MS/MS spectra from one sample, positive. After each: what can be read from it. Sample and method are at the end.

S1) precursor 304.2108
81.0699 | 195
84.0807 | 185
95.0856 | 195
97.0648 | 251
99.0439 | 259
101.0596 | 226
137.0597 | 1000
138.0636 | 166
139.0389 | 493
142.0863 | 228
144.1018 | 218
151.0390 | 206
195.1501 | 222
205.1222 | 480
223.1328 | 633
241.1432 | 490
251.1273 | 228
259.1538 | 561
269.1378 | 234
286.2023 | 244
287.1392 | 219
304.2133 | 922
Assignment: Formula C15H29NO5 ([M+H]+), rings plus double bonds: 2. No structure assigned. Observed at 1.9 min.
Peaks: 81.0699: C6H9+; 84.0807: C5H10N+; 95.0856: C7H11+; 97.0648: C6H9O+; 99.0439: C5H7O2+; 101.0596: C5H9O2+; 137.0597: C8H9O2+ (C7H21NO3 lost); 139.0389: C7H7O3+ (C8H23NO2 lost); 142.0863: C7H12NO2+ (C8H18O3 lost); 144.1018: C7H14NO2+ (C8H16O3 lost); 151.0390: C8H7O3+ (C7H23NO2 lost); 205.1222: C13H17O2+ (C2H13NO3 lost); 223.1328: C13H19O3+ (C2H11NO2 lost); 241.1432: C13H21O4+ (C2H9NO lost); 259.1538: C13H23O5+ (C2H7N lost); 286.2023: C15H28NO4+ (H2O lost); 304.2133: C15H30NO5+ (precursor)

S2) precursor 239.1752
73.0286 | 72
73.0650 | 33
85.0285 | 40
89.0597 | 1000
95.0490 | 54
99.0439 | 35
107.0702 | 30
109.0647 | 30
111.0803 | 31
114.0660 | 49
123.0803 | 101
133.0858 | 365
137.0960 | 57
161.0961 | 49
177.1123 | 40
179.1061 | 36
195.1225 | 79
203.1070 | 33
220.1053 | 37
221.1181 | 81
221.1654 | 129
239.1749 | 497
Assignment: Ion formula C13H23N2O2+; adduct and structure open. Confidence 0.98. Observed at 2.0 min.
Peaks: 73.0286: C3H5O2+ (C10H18N2 lost); 95.0490: C6H7O+ (C7H16N2O lost); 123.0803: C8H11O+ (C5H12N2O lost); 137.0960: C9H13O+ (C4H10N2O lost); 161.0961: C11H13O+ (C2H10N2O lost); 221.1654: C13H21N2O+ (H2O lost); 239.1749: C13H23N2O2+ (precursor)

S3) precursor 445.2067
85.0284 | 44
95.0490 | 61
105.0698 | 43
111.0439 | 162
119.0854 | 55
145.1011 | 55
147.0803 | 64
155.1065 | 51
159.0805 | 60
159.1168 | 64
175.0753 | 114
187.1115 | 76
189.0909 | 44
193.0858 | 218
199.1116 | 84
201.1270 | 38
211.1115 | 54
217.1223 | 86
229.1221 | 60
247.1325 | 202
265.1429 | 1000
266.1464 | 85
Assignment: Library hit: C12(C)CC(OC3OC(CO)C(O)C(O)C3O)CC(C)(CO1)C2(O)C=CC(C)=CC(=O)O; C21H32O10; [M+H]+. Isomers are not excluded. (Lipids and lipid-like molecules > Prenol lipids). Observed at 1.9 min.
Peaks: 85.0284: C4H5O2+; 95.0490: C6H7O+; 105.0698: C8H9+; 111.0439: C6H7O2+; 119.0854: C9H11+; 145.1011: C11H13+; 147.0803: C10H11O+; 159.0805: C11H11O+; 159.1168: C12H15+; 175.0753: C11H11O2+; 187.1115: C13H15O+; 189.0909: C12H13O2+; 193.0858: C11H13O3+; 199.1116: C14H15O+; 201.1270: C14H17O+; 211.1115: C15H15O+; 217.1223: C14H17O2+; 229.1221: C15H17O2+; 247.1325: C15H19O3+ (C6H14O7 lost); 265.1429: C15H21O4+ (C6H12O6 lost)

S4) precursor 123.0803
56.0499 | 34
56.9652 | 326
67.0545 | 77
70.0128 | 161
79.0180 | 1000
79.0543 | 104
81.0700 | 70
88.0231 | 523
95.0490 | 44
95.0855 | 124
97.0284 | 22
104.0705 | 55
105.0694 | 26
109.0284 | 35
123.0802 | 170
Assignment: C8H11O+; most likely C8H10O as [M+H]+. No structure assigned. Confidence 0.97. Observed at 1.9 min.
Peaks: 67.0545: C5H7+ (C3H4O lost); 79.0180: C5H3O+ (C3H8 lost); 79.0543: C6H7+ (C2H4O lost); 81.0700: C6H9+ (C2H2O lost); 95.0490: C6H7O+ (C2H4 lost); 95.0855: C7H11+ (CO lost); 123.0802: C8H11O+ (precursor)

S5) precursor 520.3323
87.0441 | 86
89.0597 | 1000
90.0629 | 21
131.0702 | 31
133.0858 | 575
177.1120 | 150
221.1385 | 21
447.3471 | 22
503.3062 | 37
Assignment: [M+NH4]+, C22H46O12, OCCOCCOCCOCCOCCOCCOCCOCCOCCOCCOCCO, undecaethylene glycol [level 2]. Belongs to Organic oxygen compounds > Organooxygen compounds. Observed at 2.0 min.
Peaks: 87.0441: C4H7O2+; 89.0597: C4H9O2+ (piece *CCOCCO); 131.0702: C6H11O3+; 133.0858: C6H13O3+ (piece *CCOCCOCCO); 177.1120: C8H17O4+ (piece *CCOCCOCCOCCO); 221.1385: C10H21O5+ (piece *CCOCCOCCOCCOCCO); 503.3062: C22H47O12+ (NH3 lost)

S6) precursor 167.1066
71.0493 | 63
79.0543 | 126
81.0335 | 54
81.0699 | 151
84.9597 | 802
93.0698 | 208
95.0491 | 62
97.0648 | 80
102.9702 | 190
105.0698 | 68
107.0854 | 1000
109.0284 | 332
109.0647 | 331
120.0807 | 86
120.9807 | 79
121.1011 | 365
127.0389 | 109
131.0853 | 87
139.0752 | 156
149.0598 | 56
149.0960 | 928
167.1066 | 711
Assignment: Ion formula C10H15O2+; adduct and structure open. May be an in-source fragment. Confidence 1.00. Observed at 2.0 min.
Peaks: 71.0493: C4H7O+ (C6H8O lost); 79.0543: C6H7+ (C4H8O2 lost); 81.0335: C5H5O+ (C5H10O lost); 81.0699: C6H9+ (C4H6O2 lost); 93.0698: C7H9+ (C3H6O2 lost); 95.0491: C6H7O+ (C4H8O lost); 97.0648: C6H9O+ (C4H6O lost); 105.0698: C8H9+ (C2H6O2 lost); 107.0854: C8H11+ (C2H4O2 lost); 109.0284: C6H5O2+ (C4H10 lost); 109.0647: C7H9O+ (C3H6O lost); 121.1011: C9H13+ (CH2O2 lost); 131.0853: C10H11+ (2 H2O lost); 139.0752: C8H11O2+ (C2H4 lost); 149.0960: C10H13O+ (H2O lost); 167.1066: C10H15O2+ (precursor)

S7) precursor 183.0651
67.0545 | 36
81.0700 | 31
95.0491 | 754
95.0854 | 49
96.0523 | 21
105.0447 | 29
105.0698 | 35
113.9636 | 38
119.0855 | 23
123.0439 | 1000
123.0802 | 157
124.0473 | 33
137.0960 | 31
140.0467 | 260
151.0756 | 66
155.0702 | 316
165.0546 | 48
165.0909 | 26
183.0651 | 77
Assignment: C9H11O4+; most likely C9H10O4 as [M+H]+. No structure assigned. Confidence 0.96. Observed at 2.0 min.
Peaks: 95.0491: C6H7O+ (C3H4O3 lost); 95.0854: C7H11+ (C2O4 lost); 123.0439: C7H7O2+ (C2H4O2 lost); 140.0467: C7H8O3+•; 155.0702: C8H11O3+ (CO lost); 165.0546: C9H9O3+ (H2O lost); 183.0651: C9H11O4+ (precursor)
Candidates for C9H10O4 [M+H]+, with the chance of each: Syringaldehyde, COc1cc(C=O)cc(OC)c1O (29%); 5-hydroxy-2,4-dimethoxybenzaldehyde, COc1cc(OC)c(C=O)cc1O (3%); 4-hydroxy-2,5-dimethoxybenzaldehyde, COc1cc(C=O)c(OC)cc1O (3%); something else (65%)

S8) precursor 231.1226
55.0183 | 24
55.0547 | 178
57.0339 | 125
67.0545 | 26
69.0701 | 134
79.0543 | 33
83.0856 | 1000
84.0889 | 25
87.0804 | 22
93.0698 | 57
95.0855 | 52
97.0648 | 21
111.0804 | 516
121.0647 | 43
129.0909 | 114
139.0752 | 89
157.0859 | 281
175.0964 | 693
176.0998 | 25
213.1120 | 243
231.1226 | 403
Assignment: Ion formula C11H19O5+; adduct and structure open. Confidence 0.99. Observed at 1.9 min.
Peaks: 55.0547: C4H7+ (C7H12O5 lost); 57.0339: C3H5O+ (C8H14O4 lost); 69.0701: C5H9+ (C6H10O5 lost); 83.0856: C6H11+ (C5H8O5 lost); 93.0698: C7H9+ (C4H10O5 lost); 95.0855: C7H11+ (C4H8O5 lost); 111.0804: C7H11O+ (C4H8O4 lost); 121.0647: C8H9O+ (C3H10O4 lost); 129.0909: C7H13O2+ (C4H6O3 lost); 139.0752: C8H11O2+ (C3H8O3 lost); 157.0859: C8H13O3+ (C3H6O2 lost); 175.0964: C8H15O4+ (C3H4O lost); 213.1120: C11H17O4+ (H2O lost); 231.1226: C11H19O5+ (precursor)
Candidates for C11H18O5 [M+H]+, with the chance of each: 8-(oxiran-2-ylmethoxy)-8-oxooctanoic acid, O=C(O)CCCCCCC(=O)OCC1CO1 (24%); O=C1CCCCCCC(=O)OC(CO)CO1 (in silico) (3%); something else (73%)

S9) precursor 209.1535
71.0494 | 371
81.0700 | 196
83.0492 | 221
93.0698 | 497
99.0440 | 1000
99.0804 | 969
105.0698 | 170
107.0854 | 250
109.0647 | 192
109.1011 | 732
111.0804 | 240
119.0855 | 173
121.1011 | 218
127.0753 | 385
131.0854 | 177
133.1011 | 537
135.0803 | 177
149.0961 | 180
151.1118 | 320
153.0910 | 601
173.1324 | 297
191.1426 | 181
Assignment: Ion formula C13H21O2+; adduct and structure open. Confidence 1.00. Observed at 1.9 min.
Peaks: 71.0494: C4H7O+ (C9H14O lost); 81.0700: C6H9+ (C7H12O2 lost); 83.0492: C5H7O+ (C8H14O lost); 93.0698: C7H9+ (C6H12O2 lost); 99.0440: C5H7O2+ (C8H14 lost); 99.0804: C6H11O+ (C7H10O lost); 105.0698: C8H9+ (C5H12O2 lost); 107.0854: C8H11+ (C5H10O2 lost); 109.0647: C7H9O+ (C6H12O lost); 109.1011: C8H13+ (C5H8O2 lost); 111.0804: C7H11O+ (C6H10O lost); 119.0855: C9H11+ (C4H10O2 lost); 121.1011: C9H13+ (C4H8O2 lost); 127.0753: C7H11O2+ (C6H10 lost); 131.0854: C10H11+ (C3H10O2 lost); 133.1011: C10H13+ (C3H8O2 lost); 135.0803: C9H11O+ (C4H10O lost); 149.0961: C10H13O+ (C3H8O lost); 151.1118: C10H15O+ (C3H6O lost); 153.0910: C9H13O2+ (C4H8 lost); 173.1324: C13H17+ (2 H2O lost); 191.1426: C13H19O+ (H2O lost)

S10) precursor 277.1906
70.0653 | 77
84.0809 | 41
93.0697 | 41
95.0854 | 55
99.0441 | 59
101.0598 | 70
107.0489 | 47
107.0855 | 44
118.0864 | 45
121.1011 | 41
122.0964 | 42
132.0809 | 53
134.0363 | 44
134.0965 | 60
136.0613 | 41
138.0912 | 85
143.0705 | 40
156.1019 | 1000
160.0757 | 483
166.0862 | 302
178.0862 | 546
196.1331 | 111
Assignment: Formula only (level 4): C16H24N2O2, [M+H]+. Observed at 2.0 min.
Peaks: 70.0653: C4H8N+; 84.0809: C5H10N+ (C11H15NO2 lost); 93.0697: C7H9+ (C9H16N2O2 lost); 95.0854: C7H11+ (C9H14N2O2 lost); 99.0441: C5H7O2+ (C11H18N2 lost); 101.0598: C5H9O2+ (C11H16N2 lost); 107.0489: C7H7O+ (C9H18N2O lost); 107.0855: C8H11+ (C8H14N2O2 lost); 118.0864: C5H12NO2+ (C11H13N lost); 121.1011: C9H13+ (C7H12N2O2 lost); 122.0964: C8H12N+ (C8H13NO2 lost); 132.0809: C9H10N+ (C7H15NO2 lost); 134.0965: C9H12N+ (C7H13NO2 lost); 138.0912: C8H12NO+ (C8H13NO lost); 156.1019: C8H14NO2+ (C8H11N lost); 160.0757: C10H10NO+ (C6H15NO lost); 166.0862: C9H12NO2+ (C7H13N lost); 178.0862: C10H12NO2+ (C6H13N lost); 196.1331: C11H18NO2+ (C5H7N lost)

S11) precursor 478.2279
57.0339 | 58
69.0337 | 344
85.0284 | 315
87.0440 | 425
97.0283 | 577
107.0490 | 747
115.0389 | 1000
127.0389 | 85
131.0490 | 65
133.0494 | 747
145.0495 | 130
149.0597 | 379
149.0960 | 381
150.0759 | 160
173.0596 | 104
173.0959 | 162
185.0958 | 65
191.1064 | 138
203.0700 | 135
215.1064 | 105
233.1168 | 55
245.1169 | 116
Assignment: Level 2: C21H32O11 | [M+NH4]+ | CC(CCc1ccc(O)cc1)OC1OC(COC2OCC(O)(CO)C2O)C(O)C(O)C1O Stereochemistry is not determined. (Lipids and lipid-like molecules > Fatty Acyls). Observed at 1.9 min.
Peaks: 57.0339: C3H5O+; 69.0337: C4H5O+; 85.0284: C4H5O2+; 87.0440: C4H7O2+; 97.0283: C5H5O2+; 107.0490: C7H7O+; 115.0389: C5H7O3+; 127.0389: C6H7O3+; 131.0490: C9H7O+; 133.0494: C5H9O4+; 145.0495: C6H9O4+; 149.0597: C9H9O2+; 149.0960: C10H13O+; 150.0759: C5H12NO4+; 173.0596: C11H9O2+; 173.0959: C12H13O+; 185.0958: C13H13O+; 191.1064: C12H15O2+; 203.0700: C12H11O3+; 215.1064: C14H15O2+; 233.1168: C14H17O3+; 245.1169: C15H17O3+

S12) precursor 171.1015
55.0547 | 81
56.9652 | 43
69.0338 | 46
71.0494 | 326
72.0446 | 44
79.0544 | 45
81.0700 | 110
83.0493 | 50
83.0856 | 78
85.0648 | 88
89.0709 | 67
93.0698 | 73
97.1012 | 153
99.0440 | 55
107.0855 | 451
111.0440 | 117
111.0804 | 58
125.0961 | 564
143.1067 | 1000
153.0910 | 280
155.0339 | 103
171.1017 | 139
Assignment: Ion formula C9H15O3+; adduct and structure open. Confidence 1.00. Observed at 2.0 min.
Peaks: 55.0547: C4H7+ (C5H8O3 lost); 69.0338: C4H5O+ (C5H10O2 lost); 71.0494: C4H7O+ (C5H8O2 lost); 79.0544: C6H7+ (C3H8O3 lost); 81.0700: C6H9+ (C3H6O3 lost); 83.0493: C5H7O+ (C4H8O2 lost); 83.0856: C6H11+ (C3H4O3 lost); 85.0648: C5H9O+ (C4H6O2 lost); 93.0698: C7H9+ (C2H6O3 lost); 97.1012: C7H13+ (C2H2O3 lost); 99.0440: C5H7O2+ (C4H8O lost); 107.0855: C8H11+ (CH2O2 + H2O lost); 111.0440: C6H7O2+ (C3H8O lost); 111.0804: C7H11O+ (C2H4O2 lost); 125.0961: C8H13O+ (CH2O2 lost); 143.1067: C8H15O2+ (CO lost); 153.0910: C9H13O2+ (H2O lost); 171.1017: C9H15O3+ (precursor)

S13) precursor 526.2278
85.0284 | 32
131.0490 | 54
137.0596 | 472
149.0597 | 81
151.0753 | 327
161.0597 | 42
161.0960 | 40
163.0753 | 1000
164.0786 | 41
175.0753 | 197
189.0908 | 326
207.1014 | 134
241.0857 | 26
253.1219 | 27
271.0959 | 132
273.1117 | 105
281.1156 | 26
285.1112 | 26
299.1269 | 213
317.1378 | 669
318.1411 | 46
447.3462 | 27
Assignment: C25H36NO11+; most likely C25H32O11 as [M+NH4]+. No structure assigned. Class: 2-arylbenzofuran flavonoids. Confidence 0.99. Observed at 2.0 min.
Peaks: 131.0490: C9H7O+; 137.0596: C8H9O2+; 149.0597: C9H9O2+; 151.0753: C9H11O2+; 161.0597: C10H9O2+; 161.0960: C11H13O+; 163.0753: C10H11O2+; 175.0753: C11H11O2+; 189.0908: C12H13O2+; 207.1014: C12H15O3+; 271.0959: C16H15O4+; 273.1117: C16H17O4+; 299.1269: C18H19O4+; 317.1378: C18H21O5+
Candidates for C25H32O11 [M+NH4]+, with the chance of each: 4,7'-Epoxy-3'-methoxy-4',5,9,9'-lignanetetrol 9'-glucoside, COc1cc(C2Oc3c(O)cc(CCCO)cc3C2COC2OC(CO)C(O)C(O)C2O)ccc1O (7%); COc1cc(CCCO)cc2c1OC(c1ccc(O)c(O)c1)C2COC1OC(CO)C(O)C(O)C1O (in silico) (4%); COc1cc(C2Oc3cc(CCCO)c(OC4OC(CO)C(O)C(O)C4O)cc3C2CO)ccc1O (4%); something else (85%)

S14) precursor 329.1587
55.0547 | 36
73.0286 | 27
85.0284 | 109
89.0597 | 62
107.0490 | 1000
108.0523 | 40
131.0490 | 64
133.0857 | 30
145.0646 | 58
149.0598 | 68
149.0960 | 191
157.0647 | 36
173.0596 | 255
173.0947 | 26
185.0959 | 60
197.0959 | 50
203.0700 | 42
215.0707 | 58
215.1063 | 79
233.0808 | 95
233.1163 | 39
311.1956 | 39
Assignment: C16H25O7+; most likely C16H24O7 as [M+H]+. No structure assigned. Confidence 0.98. Observed at 1.9 min.
Peaks: 85.0284: C4H5O2+; 89.0597: C4H9O2+; 107.0490: C7H7O+; 131.0490: C9H7O+ (C7H18O6 lost); 145.0646: C10H9O+ (C6H16O6 lost); 149.0598: C9H9O2+ (C7H16O5 lost); 149.0960: C10H13O+ (C6H12O6 lost); 173.0596: C11H9O2+ (C5H16O5 lost); 185.0959: C13H13O+ (C3H12O6 lost); 197.0959: C14H13O+ (C2H12O6 lost); 215.0707: C13H11O3+ (C3H14O4 lost); 215.1063: C14H15O2+ (C2H10O5 lost); 233.0808: C13H13O4+ (C3H12O3 lost)
Candidates for C16H24O7 [M+H]+, with the chance of each: Rhododendrin, CC(CCc1ccc(O)cc1)OC1OC(CO)C(O)C(O)C1O (47%); CC(O)CCc1ccc(OC2OC(CO)C(O)C(O)C2O)cc1 (10%); something else (43%)

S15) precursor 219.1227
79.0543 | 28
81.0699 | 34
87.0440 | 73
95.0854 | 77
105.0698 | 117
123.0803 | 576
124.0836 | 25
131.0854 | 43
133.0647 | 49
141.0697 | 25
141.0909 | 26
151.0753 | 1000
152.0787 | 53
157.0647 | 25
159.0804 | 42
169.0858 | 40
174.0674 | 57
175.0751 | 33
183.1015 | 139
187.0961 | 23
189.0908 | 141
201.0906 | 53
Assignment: C10H19O5+; most likely C10H18O5 as [M+H]+. No structure assigned. Confidence 1.00. Observed at 2.0 min.
Peaks: 87.0440: C4H7O2+ (C6H12O3 lost); 95.0854: C7H11+ (C3H8O5 lost); 105.0698: C8H9+ (C2H10O5 lost); 123.0803: C8H11O+ (C2H8O4 lost); 133.0647: C9H9O+ (CH10O4 lost); 151.0753: C9H11O2+ (CH8O3 lost); 169.0858: C9H13O3+ (CH6O2 lost); 183.1015: C10H15O3+ (2 H2O lost)

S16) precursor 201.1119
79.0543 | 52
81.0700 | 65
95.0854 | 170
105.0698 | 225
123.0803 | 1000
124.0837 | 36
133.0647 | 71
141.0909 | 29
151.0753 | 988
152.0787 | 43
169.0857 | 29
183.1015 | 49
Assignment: Ion formula C10H17O4+; adduct and structure open. Confidence 1.00. Observed at 2.0 min.
Peaks: 79.0543: C6H7+ (C4H10O4 lost); 81.0700: C6H9+ (C4H8O4 lost); 95.0854: C7H11+ (C3H6O4 lost); 105.0698: C8H9+ (C2H8O4 lost); 123.0803: C8H11O+ (C2H6O3 lost); 133.0647: C9H9O+ (CH8O3 lost); 151.0753: C9H11O2+ (CH6O2 lost); 183.1015: C10H15O3+ (H2O lost)

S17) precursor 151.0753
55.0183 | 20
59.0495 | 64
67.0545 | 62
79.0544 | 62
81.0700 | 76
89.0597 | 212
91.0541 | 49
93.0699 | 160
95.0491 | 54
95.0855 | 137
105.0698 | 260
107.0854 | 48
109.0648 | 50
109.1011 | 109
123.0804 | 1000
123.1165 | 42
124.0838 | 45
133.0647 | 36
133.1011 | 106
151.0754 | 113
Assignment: Ion formula C9H11O2+; adduct and structure open. Confidence 1.00. Co-elutes with S13, which gives this ion as a fragment: possibly formed in the source. Observed at 2.0 min.
Peaks: 59.0495: C3H7O+ (C6H4O lost); 67.0545: C5H7+ (C4H4O2 lost); 79.0544: C6H7+ (C3H4O2 lost); 81.0700: C6H9+ (C3H2O2 lost); 91.0541: C7H7+ (C2H4O2 lost); 93.0699: C7H9+ (C2H2O2 lost); 95.0491: C6H7O+ (C3H4O lost); 95.0855: C7H11+ (C2O2 lost); 105.0698: C8H9+ (CH2O2 lost); 107.0854: C8H11+ (CO2 lost); 109.0648: C7H9O+ (C2H2O lost); 123.0804: C8H11O+ (CO lost); 151.0754: C9H11O2+ (precursor)

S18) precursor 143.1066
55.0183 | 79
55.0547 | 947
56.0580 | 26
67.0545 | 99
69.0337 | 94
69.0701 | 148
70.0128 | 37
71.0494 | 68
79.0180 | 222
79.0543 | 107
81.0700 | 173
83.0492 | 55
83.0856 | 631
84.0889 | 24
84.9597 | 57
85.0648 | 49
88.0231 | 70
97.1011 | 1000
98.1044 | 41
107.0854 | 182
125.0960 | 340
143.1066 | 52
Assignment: Ion formula C8H15O2+; adduct and structure open. Confidence 1.00. Observed at 2.0 min.
Peaks: 55.0183: C3H3O+ (C5H12O lost); 55.0547: C4H7+ (C4H8O2 lost); 67.0545: C5H7+ (C3H8O2 lost); 69.0337: C4H5O+ (C4H10O lost); 69.0701: C5H9+ (C3H6O2 lost); 71.0494: C4H7O+ (C4H8O lost); 79.0543: C6H7+ (C2H8O2 lost); 81.0700: C6H9+ (C2H6O2 lost); 83.0492: C5H7O+ (C3H8O lost); 83.0856: C6H11+ (C2H4O2 lost); 85.0648: C5H9O+ (C3H6O lost); 97.1011: C7H13+ (CH2O2 lost); 107.0854: C8H11+ (2 H2O lost); 125.0960: C8H13O+ (H2O lost); 143.1066: C8H15O2+ (precursor)

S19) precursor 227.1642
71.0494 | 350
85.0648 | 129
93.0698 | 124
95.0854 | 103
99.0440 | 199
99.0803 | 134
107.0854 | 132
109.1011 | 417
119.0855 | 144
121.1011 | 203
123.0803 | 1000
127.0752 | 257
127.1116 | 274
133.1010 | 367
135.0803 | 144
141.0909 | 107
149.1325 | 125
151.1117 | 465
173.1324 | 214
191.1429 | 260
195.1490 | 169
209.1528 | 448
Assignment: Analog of 7-methylidene-10-oxo-4-propan-2-ylundec-5-enoic acid (C=C(C=CC(CCC(=O)O)C(C)C)CCC(C)=O); mass difference -26.0157, -C2H2. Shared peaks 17, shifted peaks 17. That gives C13H22O3 ([M+H]+). Treat the relationship as a lead only. Observed at 2.0 min.
Peaks: 71.0494: C4H7O+ (C9H16O2 lost); 85.0648: C5H9O+ (C8H14O2 lost); 93.0698: C7H9+ (C6H14O3 lost); 95.0854: C7H11+ (C6H12O3 lost); 99.0440: C5H7O2+ (C8H16O lost); 107.0854: C8H11+ (C5H12O3 lost); 109.1011: C8H13+ (C5H10O3 lost); 119.0855: C9H11+ (C4H12O3 lost); 121.1011: C9H13+ (C4H10O3 lost); 123.0803: C8H11O+ (C5H12O2 lost); 127.0752: C7H11O2+ (C6H12O lost); 127.1116: C8H15O+ (C5H8O2 lost); 133.1010: C10H13+ (C3H10O3 lost); 141.0909: C8H13O2+ (C5H10O lost); 149.1325: C11H17+ (C2H6O3 lost); 151.1117: C10H15O+ (C3H8O2 lost); 173.1324: C13H17+ (3 H2O lost); 191.1429: C13H19O+ (2 H2O lost); 209.1528: C13H21O2+ (H2O lost)

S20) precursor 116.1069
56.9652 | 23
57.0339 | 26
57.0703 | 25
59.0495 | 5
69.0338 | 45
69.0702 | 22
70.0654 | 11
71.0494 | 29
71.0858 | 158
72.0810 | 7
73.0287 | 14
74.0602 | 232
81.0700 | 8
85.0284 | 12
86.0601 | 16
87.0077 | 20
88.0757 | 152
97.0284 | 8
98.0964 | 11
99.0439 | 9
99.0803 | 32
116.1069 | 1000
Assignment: Ion formula C6H14NO+; adduct and structure open. Class: Fatty Acyls. Confidence 1.00. Observed at 1.9 min.
Peaks: 57.0339: C3H5O+ (C3H9N lost); 57.0703: C4H9+ (C2H5NO lost); 69.0702: C5H9+ (CH5NO lost); 70.0654: C4H8N+ (C2H6O lost); 71.0494: C4H7O+ (C2H7N lost); 71.0858: C5H11+ (CH3NO lost); 74.0602: C3H8NO+ (C3H6 lost); 86.0601: C4H8NO+ (C2H6 lost); 88.0757: C4H10NO+ (C2H4 lost); 98.0964: C6H12N+ (H2O lost); 99.0803: C6H11O+ (NH3 lost); 116.1069: C6H14NO+ (precursor)

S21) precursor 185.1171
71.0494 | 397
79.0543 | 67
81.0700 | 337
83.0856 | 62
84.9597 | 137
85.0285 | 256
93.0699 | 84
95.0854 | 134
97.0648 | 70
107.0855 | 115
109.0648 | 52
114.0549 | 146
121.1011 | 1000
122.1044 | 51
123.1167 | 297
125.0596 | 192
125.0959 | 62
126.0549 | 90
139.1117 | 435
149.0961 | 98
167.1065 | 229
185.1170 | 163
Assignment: C10H17O3+; most likely C10H16O3 as [M+H]+. No structure assigned. Confidence 0.83. Observed at 1.9 min.
Peaks: 71.0494: C4H7O+ (C6H10O2 lost); 79.0543: C6H7+ (C4H10O3 lost); 81.0700: C6H9+ (C4H8O3 lost); 83.0856: C6H11+ (C4H6O3 lost); 85.0285: C4H5O2+ (C6H12O lost); 93.0699: C7H9+ (C3H8O3 lost); 95.0854: C7H11+ (C3H6O3 lost); 97.0648: C6H9O+ (C4H8O2 lost); 107.0855: C8H11+ (C2H6O3 lost); 109.0648: C7H9O+ (C3H8O2 lost); 121.1011: C9H13+ (CH2O2 + H2O lost); 123.1167: C9H15+ (CH2O3 lost); 125.0596: C7H9O2+ (C3H8O lost); 125.0959: C8H13O+ (C2H4O2 lost); 139.1117: C9H15O+ (CH2O2 lost); 149.0961: C10H13O+ (2 H2O lost); 167.1065: C10H15O2+ (H2O lost); 185.1170: C10H17O3+ (precursor)

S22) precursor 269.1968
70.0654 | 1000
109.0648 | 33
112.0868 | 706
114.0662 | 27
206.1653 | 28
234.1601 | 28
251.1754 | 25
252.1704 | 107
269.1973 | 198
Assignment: Tentative composition C13H25N4O2+. Confidence 0.71. Observed at 1.9 min.
Peaks: 70.0654: C4H8N+ (C9H17N3O2 lost); 112.0868: C5H10N3+ (C8H15NO2 lost); 252.1704: C13H22N3O2+ (NH3 lost); 269.1973: C13H25N4O2+ (precursor)

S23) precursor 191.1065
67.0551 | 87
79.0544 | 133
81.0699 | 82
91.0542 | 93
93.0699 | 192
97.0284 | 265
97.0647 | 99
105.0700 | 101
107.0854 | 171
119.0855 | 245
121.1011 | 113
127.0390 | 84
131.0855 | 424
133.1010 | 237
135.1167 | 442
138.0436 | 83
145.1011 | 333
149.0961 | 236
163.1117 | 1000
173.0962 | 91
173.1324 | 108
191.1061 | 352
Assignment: Ion formula C12H15O2+; adduct and structure open. Confidence 0.99. Observed at 2.0 min.
Peaks: 67.0551: C5H7+ (C7H8O2 lost); 79.0544: C6H7+ (C6H8O2 lost); 81.0699: C6H9+ (C6H6O2 lost); 91.0542: C7H7+ (C5H8O2 lost); 93.0699: C7H9+ (C5H6O2 lost); 97.0284: C5H5O2+ (C7H10 lost); 97.0647: C6H9O+ (C6H6O lost); 105.0700: C8H9+ (C4H6O2 lost); 107.0854: C8H11+ (C4H4O2 lost); 119.0855: C9H11+ (C3H4O2 lost); 121.1011: C9H13+ (C3H2O2 lost); 131.0855: C10H11+ (C2H4O2 lost); 133.1010: C10H13+ (C2H2O2 lost); 135.1167: C10H15+ (C2O2 lost); 145.1011: C11H13+ (CH2O2 lost); 149.0961: C10H13O+ (C2H2O lost); 163.1117: C11H15O+ (CO lost); 173.0962: C12H13O+ (H2O lost); 191.1061: C12H15O2+ (precursor)

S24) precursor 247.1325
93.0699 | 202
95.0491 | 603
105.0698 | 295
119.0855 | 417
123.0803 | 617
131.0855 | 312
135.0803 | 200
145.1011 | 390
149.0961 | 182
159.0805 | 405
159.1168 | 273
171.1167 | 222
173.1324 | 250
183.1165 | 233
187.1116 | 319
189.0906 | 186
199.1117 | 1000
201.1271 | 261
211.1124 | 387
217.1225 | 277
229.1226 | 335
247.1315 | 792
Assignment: Ion formula C15H19O3+; adduct and structure open. Confidence 1.00. Observed at 1.9 min.
Peaks: 93.0699: C7H9+ (C8H10O3 lost); 95.0491: C6H7O+ (C9H12O2 lost); 105.0698: C8H9+ (C7H10O3 lost); 119.0855: C9H11+ (C6H8O3 lost); 123.0803: C8H11O+ (C7H8O2 lost); 131.0855: C10H11+ (C5H8O3 lost); 135.0803: C9H11O+ (C6H8O2 lost); 145.1011: C11H13+ (C4H6O3 lost); 149.0961: C10H13O+ (C5H6O2 lost); 159.0805: C11H11O+ (C4H8O2 lost); 159.1168: C12H15+ (C3H4O3 lost); 171.1167: C13H15+ (C2H4O3 lost); 173.1324: C13H17+ (C2H2O3 lost); 183.1165: C14H15+ (CH2O2 + H2O lost); 187.1116: C13H15O+ (C2H4O2 lost); 189.0906: C12H13O2+ (C3H6O lost); 199.1117: C14H15O+ (CH4O2 lost); 201.1271: C14H17O+ (CH2O2 lost); 211.1124: C15H15O+ (2 H2O lost); 217.1225: C14H17O2+ (CH2O lost); 229.1226: C15H17O2+ (H2O lost); 247.1315: C15H19O3+ (precursor)

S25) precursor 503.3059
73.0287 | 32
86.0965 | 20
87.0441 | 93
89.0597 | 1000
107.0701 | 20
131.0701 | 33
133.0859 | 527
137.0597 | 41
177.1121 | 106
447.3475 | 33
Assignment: Putatively undecaethylene glycol (C22H46O12, [M+H]+): OCCOCCOCCOCCOCCOCCOCCOCCOCCOCCOCCO. (Organic oxygen compounds > Organooxygen compounds). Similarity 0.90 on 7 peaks. Observed at 2.0 min.
Peaks: 87.0441: C4H7O2+; 89.0597: C4H9O2+ (piece *CCOCCO); 107.0701: C4H11O3+ (piece *OCCOCCO); 131.0701: C6H11O3+; 133.0859: C6H13O3+ (piece *CCOCCOCCO); 177.1121: C8H17O4+ (piece *CCOCCOCCOCCO)

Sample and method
Source given for the study: environmental samples
Instrument: Q Exactive
Study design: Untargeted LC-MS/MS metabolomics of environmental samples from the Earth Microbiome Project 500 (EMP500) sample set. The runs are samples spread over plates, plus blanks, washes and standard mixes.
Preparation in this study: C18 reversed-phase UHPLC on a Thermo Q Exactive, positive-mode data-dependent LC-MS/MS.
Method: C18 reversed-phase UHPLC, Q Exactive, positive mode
Project: EMP 500 Metabolomics
Accession: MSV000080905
